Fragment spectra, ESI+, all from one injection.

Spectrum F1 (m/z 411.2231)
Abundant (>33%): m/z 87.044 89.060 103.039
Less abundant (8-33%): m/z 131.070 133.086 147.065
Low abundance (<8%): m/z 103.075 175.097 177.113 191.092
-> C18H35O10+; most likely C18H34O10 as [M+H]+. No structure assigned. Confidence 0.91. It comes off at 3.8 min.
Possible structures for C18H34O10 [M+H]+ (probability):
- O=C1COCCOCCOCCOCCOCCOCCOCCOCCO1 (in silico) (15%)
- not listed (85%)
Annotated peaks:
- 87.044 = C4H7O2+
- 89.060 = C4H9O2+
- 103.039 = C4H7O3+
- 103.075 = C5H11O2+
- 131.070 = C6H11O3+
- 147.065 = C6H11O4+
- 175.097 = C8H15O4+
- 191.092 = C8H15O5+

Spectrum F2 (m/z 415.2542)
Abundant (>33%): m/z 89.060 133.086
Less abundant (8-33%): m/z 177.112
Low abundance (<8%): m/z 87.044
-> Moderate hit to Nonaethylene glycol, OCCOCCOCCOCCOCCOCCOCCOCCOCCO; C18H38O10 as [M+H]+. The formula is firmer than the structure. Belongs to Organic oxygen compounds / Organooxygen compounds. It comes off at 3.8 min.
Annotated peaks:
- 87.044 = C4H7O2+
- 89.060 = C4H9O2+

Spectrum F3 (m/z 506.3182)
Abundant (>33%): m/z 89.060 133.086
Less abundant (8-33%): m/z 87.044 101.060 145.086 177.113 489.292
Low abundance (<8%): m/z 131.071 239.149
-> C21H48NO12+; most likely C21H44O12 as [M+NH4]+. No structure assigned. Confidence 0.99. It comes off at 3.9 min.
Possible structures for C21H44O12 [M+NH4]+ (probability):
- OCCOCCOCCOCCOCCOCC(O)COCCOCCOCCOCCO (in silico) (6%)
- OCCOCCOCCOCCOCCOCCOCC(O)COCCOCCOCCO (in silico) (6%)
- not listed (88%)
Annotated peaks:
- 87.044 = C4H7O2+
- 89.060 = C4H9O2+
- 101.060 = C5H9O2+
- 131.071 = C6H11O3+
- 145.086 = C7H13O3+
- 239.149 = C10H23O6+
- 489.292 = C21H45O12+ (loss of NH3)

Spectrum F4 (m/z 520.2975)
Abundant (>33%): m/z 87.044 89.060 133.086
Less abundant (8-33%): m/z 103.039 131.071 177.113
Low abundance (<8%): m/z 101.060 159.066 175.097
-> C21H46NO13+; most likely C21H42O13 as [M+NH4]+. No structure assigned. Confidence 0.95. It comes off at 3.9 min.
Annotated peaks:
- 87.044 = C4H7O2+
- 89.060 = C4H9O2+
- 101.060 = C5H9O2+
- 103.039 = C4H7O3+
- 131.071 = C6H11O3+
- 159.066 = C7H11O4+
- 175.097 = C8H15O4+

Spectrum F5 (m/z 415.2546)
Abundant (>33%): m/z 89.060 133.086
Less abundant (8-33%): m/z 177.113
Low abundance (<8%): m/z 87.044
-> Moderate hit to Nonaethylene glycol, OCCOCCOCCOCCOCCOCCOCCOCCOCCO; C18H38O10 as [M+H]+. The formula is firmer than the structure. It comes off at 3.9 min.
Annotated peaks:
- 87.044 = C4H7O2+
- 89.060 = C4H9O2+

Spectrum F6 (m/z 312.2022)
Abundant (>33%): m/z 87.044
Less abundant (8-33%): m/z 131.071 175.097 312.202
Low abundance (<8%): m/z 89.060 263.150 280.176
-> C13H30NO7+; most likely C13H26O7 as [M+NH4]+. No structure assigned. Likely class: Organooxygen compounds. Confidence 0.99. It comes off at 3.9 min.
Possible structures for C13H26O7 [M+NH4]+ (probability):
- COCCOCCOCCOCCOCCOC(C)=O (18%)
- 2-methoxy-1,4,7,10,13,16-hexaoxacyclooctadecane, COC1COCCOCCOCCOCCOCCO1 (7%)
- COCCOCCOCCOCCOCCOCC=O (3%)
- not listed (72%)
Annotated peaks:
- 87.044 = C4H7O2+
- 89.060 = C4H9O2+
- 131.071 = C6H11O3+
- 263.150 = C12H23O6+ (loss of CH7NO)
- 280.176 = C12H26NO6+ (loss of CH4O)
- 312.202 = C13H30NO7+ precursor

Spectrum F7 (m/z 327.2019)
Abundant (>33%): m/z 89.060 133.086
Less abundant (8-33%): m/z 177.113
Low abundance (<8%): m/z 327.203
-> Ion formula C14H31O8+; adduct and structure open. Likely class: Organooxygen compounds. Confidence 1.00. It comes off at 3.9 min.
Annotated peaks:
- 89.060 = C4H9O2+
- 327.203 = C14H31O8+ precursor

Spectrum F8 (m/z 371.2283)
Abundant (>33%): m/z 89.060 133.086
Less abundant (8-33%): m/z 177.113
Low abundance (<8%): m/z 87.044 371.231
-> Ion formula C16H35O9+; adduct and structure open. Confidence 0.99. It comes off at 4.0 min.
Annotated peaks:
- 87.044 = C4H7O2+
- 89.060 = C4H9O2+
- 371.231 = C16H35O9+ precursor

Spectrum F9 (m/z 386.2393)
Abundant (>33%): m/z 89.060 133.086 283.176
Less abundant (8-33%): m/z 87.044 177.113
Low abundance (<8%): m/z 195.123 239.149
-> C16H36NO9+; most likely C16H32O9 as [M+NH4]+. No structure assigned. Confidence 0.94. It comes off at 4.0 min.
Possible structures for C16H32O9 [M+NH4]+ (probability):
- COC(=O)CCOCCOCCOCCOCCOCCOCCO (14%)
- not listed (86%)
Annotated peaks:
- 87.044 = C4H7O2+
- 89.060 = C4H9O2+
- 195.123 = C8H19O5+
- 239.149 = C10H23O6+
- 283.176 = C12H27O7+

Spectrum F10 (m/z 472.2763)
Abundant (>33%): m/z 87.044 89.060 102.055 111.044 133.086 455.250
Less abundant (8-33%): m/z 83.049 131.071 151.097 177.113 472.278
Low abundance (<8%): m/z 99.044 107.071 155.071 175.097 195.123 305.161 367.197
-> Ion formula C20H42NO11+; adduct and structure open. Confidence 0.95. It comes off at 4.0 min.
Annotated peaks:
- 83.049 = C5H7O+
- 87.044 = C4H7O2+
- 89.060 = C4H9O2+
- 99.044 = C5H7O2+
- 107.071 = C4H11O3+
- 111.044 = C6H7O2+
- 131.071 = C6H11O3+
- 151.097 = C6H15O4+
- 155.071 = C8H11O3+
- 175.097 = C8H15O4+
- 195.123 = C8H19O5+
- 367.197 = C16H31O9+
- 455.250 = C20H39O11+ (loss of NH3)
- 472.278 = C20H42NO11+ precursor

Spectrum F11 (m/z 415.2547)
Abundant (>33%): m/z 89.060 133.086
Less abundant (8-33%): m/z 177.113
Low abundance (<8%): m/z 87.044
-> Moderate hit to Nonaethylene glycol, OCCOCCOCCOCCOCCOCCOCCOCCOCCO; C18H38O10 as [M+H]+. The formula is firmer than the structure. It comes off at 4.0 min.
Annotated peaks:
- 87.044 = C4H7O2+
- 89.060 = C4H9O2+

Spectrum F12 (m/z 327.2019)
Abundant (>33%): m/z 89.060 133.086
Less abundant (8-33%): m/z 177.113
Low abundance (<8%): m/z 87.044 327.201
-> C14H30O8, seen as [M+H]+; assigned to heptaethylene glycol, OCCOCCOCCOCCOCCOCCOCCO. Likely class: Organooxygen compounds. Confidence 0.98. It comes off at 4.0 min.
Possible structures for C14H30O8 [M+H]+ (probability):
- heptaethylene glycol, OCCOCCOCCOCCOCCOCCOCCO (98%)
- not listed (2%)
Annotated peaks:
- 87.044 = C4H7O2+
- 89.060 = C4H9O2+
- 327.201 = C14H31O8+ precursor

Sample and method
Source given for the study: environmental samples
Mass spectrometer: Q Exactive
Study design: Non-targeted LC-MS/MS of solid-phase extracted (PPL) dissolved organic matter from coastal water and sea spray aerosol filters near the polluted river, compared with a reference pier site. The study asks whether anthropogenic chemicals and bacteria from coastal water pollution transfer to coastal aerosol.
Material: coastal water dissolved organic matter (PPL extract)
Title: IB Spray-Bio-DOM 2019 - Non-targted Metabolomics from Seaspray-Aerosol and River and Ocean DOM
